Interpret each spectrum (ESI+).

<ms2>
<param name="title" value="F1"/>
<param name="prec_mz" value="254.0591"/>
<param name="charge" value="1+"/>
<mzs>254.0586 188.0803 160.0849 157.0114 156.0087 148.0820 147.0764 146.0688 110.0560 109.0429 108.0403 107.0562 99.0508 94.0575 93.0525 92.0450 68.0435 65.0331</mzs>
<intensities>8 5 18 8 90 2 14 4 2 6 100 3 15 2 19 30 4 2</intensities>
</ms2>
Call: Ion C10H12N3O3S+, likely [M+H]+ of C10H11N3O3S; structure open. Class: Benzene and substituted derivatives. Confidence 0.97. Retention 232 s.

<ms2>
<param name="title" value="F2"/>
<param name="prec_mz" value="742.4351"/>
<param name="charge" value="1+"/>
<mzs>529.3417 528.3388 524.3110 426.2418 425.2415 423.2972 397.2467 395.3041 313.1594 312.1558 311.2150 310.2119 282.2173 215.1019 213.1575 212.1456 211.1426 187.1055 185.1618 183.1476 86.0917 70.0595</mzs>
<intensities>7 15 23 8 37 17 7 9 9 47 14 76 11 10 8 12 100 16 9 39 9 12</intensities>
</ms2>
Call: Ion C34H60N7O11+, likely [M+H]+ of C34H59N7O11; structure open. Confidence 0.95. Retention 254 s.
Fragment ions: 211.1426: C9H17N5O+•; 215.1019: C9H15N2O4+; 282.2173: C15H28N3O2+; 310.2119: C16H28N3O3+

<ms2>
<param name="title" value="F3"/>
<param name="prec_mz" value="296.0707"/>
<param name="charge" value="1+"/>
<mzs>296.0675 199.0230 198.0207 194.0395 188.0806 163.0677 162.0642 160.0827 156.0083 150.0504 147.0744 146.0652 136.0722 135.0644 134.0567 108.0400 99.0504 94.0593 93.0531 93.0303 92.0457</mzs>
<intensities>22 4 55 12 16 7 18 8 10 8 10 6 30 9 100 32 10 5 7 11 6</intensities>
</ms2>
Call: Acetyl-sulfamethoxazole, C12H13N3O4S, [M+H]+, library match (level 2). SMILES CC(=O)Nc1ccc(S(=O)(=O)Nc2cc(C)on2)cc1. Retention 254 s.
Fragment ions: 134.0567: C3H8N3O3+; 150.0504: C3H8N3O4+; 194.0395: C10H10O2S+•; 296.0675: C12H14N3O4S+ precursor

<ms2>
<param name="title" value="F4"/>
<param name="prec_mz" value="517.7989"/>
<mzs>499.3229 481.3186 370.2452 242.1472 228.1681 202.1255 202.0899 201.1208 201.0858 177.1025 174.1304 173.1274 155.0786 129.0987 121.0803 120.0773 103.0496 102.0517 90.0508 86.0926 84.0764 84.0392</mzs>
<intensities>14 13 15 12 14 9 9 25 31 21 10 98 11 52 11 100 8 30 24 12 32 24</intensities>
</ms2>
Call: No annotation. Retention 260 s.

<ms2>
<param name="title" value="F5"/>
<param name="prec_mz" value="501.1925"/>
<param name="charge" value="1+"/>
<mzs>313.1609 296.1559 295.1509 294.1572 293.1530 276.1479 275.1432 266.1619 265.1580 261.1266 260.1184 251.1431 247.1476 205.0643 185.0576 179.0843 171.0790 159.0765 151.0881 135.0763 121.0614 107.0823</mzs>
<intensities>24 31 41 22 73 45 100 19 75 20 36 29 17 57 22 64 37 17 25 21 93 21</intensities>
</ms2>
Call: [M+H]+ of Fluticasone propionate (C25H31F3O5S); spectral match. CCC(=O)OC1(C(=O)SCF)C(C)CC2C3CC(F)C4=CC(=O)C=CC4(C)C3(F)C(O)CC21C. Retention 443 s.
Fragment ions: 185.0576: C10H8F3+; 205.0643: C15H9O+; 247.1476: C19H19+; 251.1431: C18H19O+; 261.1266: C19H17O+; 265.1580: C19H21O+; 293.1530: C20H21O2+

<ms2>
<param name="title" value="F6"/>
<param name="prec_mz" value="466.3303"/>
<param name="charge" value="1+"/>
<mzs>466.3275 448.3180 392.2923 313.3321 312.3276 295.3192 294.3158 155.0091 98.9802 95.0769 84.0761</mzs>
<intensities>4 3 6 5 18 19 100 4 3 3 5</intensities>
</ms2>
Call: Ion C23H49NO6P+, likely [M+H]+ of C23H48NO6P; structure open. Confidence 0.98. Retention 520 s.
Ranked candidates for C23H48NO6P [M+H]+: CCCCCCCCC=CCCCCCCCCNCCOP(=O)(O)OCC(O)CO (in silico) (0.09); something else (0.91)
Fragment ions: 294.3158: C20H40N+; 312.3276: C20H42NO+; 392.2923: C20H43NO4P+; 466.3275: C23H49NO6P+ precursor

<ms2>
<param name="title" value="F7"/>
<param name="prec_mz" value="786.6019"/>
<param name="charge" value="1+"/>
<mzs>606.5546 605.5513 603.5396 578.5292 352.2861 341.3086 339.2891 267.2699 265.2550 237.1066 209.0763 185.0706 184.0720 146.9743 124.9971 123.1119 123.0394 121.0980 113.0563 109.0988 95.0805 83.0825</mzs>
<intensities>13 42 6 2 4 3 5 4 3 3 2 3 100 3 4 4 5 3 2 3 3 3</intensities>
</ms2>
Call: [M+H]+ of PC 36:2, C44H84NO8P (rule-based lipid annotation). Retention 526 s.
Fragment ions: 339.2891: C21H39O3+; 352.2861: C21H38NO3+; 605.5513: C39H73O4+

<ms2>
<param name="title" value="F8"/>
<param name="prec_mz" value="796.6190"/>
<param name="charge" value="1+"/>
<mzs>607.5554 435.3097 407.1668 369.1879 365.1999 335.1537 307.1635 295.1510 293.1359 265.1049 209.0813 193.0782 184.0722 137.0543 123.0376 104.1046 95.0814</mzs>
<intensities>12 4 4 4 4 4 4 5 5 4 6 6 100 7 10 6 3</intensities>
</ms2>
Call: ether phosphatidylcholine; PC O-38:4; C46H86NO7P; [M+H]+. Retention 535 s.
Fragment ions: 184.0722: C9H12O4+•; 209.0813: C11H13O4+

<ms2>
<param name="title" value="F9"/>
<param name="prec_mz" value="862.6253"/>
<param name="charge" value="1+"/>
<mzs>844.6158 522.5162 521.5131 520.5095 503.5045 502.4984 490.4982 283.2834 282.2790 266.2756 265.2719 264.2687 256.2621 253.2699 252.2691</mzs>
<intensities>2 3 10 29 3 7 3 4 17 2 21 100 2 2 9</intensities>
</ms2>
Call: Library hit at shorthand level: Hex2Cer 18:1;O2/16:0 | C46H87NO13 | [M+H]+. Retention 686 s.
Fragment ions: 252.2691: C17H34N+; 264.2687: C18H34N+; 282.2790: C18H36NO+; 490.4982: C33H64NO+; 502.4984: C34H64NO+; 520.5095: C34H66NO2+; 844.6158: C46H86NO12+

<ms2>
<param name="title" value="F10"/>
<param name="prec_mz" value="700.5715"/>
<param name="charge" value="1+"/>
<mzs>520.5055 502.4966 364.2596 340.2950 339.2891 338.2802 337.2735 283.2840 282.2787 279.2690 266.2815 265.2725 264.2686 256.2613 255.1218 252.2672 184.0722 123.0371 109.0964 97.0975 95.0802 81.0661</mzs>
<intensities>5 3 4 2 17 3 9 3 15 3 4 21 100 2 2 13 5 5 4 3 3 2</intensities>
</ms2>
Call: hexosylceramide; HexCer 18:1;O2/16:0; C40H77NO8; [M+H]+. Retention 714 s.
Fragment ions: 264.2686: C18H34N+; 282.2787: C18H36NO+; 337.2735: C21H37O3+; 339.2891: C21H39O3+

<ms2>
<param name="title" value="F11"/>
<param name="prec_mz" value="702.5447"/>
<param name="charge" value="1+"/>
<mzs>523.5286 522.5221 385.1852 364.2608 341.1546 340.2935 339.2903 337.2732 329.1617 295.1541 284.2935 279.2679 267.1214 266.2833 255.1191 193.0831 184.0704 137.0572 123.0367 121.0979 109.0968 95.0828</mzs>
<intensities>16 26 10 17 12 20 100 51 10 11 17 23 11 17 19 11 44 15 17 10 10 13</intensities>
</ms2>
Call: Composition C39H77NO7P+; not identified further. Class: Glycerophospholipids. Confidence 0.98. Retention 726 s.
Fragment ions: 266.2833: C18H36N+; 279.2679: C19H35O+; 337.2732: C21H37O3+; 339.2903: C21H39O3+; 364.2608: C18H39NO4P+

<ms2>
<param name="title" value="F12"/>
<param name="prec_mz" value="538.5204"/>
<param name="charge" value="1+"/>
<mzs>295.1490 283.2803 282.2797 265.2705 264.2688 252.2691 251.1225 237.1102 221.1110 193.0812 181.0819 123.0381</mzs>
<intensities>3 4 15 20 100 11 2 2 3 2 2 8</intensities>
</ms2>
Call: Level 3: Cer 18:1;O2/16:0 | C34H67NO3 | [M+H]+. Retention 780 s.
Fragment ions: 252.2691: C17H34N+; 264.2688: C18H34N+; 282.2797: C18H36NO+

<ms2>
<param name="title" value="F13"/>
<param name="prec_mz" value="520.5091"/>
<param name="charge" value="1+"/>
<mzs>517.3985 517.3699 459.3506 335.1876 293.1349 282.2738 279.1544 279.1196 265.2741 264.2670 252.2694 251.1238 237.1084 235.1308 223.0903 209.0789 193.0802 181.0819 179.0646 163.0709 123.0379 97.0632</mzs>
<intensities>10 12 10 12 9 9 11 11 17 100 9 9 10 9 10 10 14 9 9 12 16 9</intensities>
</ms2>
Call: Fragments are those of a ceramide. Mass fits Cer 18:1;O2/16:0, C34H67NO3, as [M+H-H2O]+. Retention 780 s.
Fragment ions: 252.2694: C17H34N+

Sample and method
Organism: Homo sapiens
Acquired on: maXis
Extract: ethyl acetate and methanol
Material: sputum
Clinical group: cystic fibrosis
Method: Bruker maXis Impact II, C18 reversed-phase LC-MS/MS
Data set: Longitudinal CF Sputum Samples
Tags: Cystic Fibrosis
Accession: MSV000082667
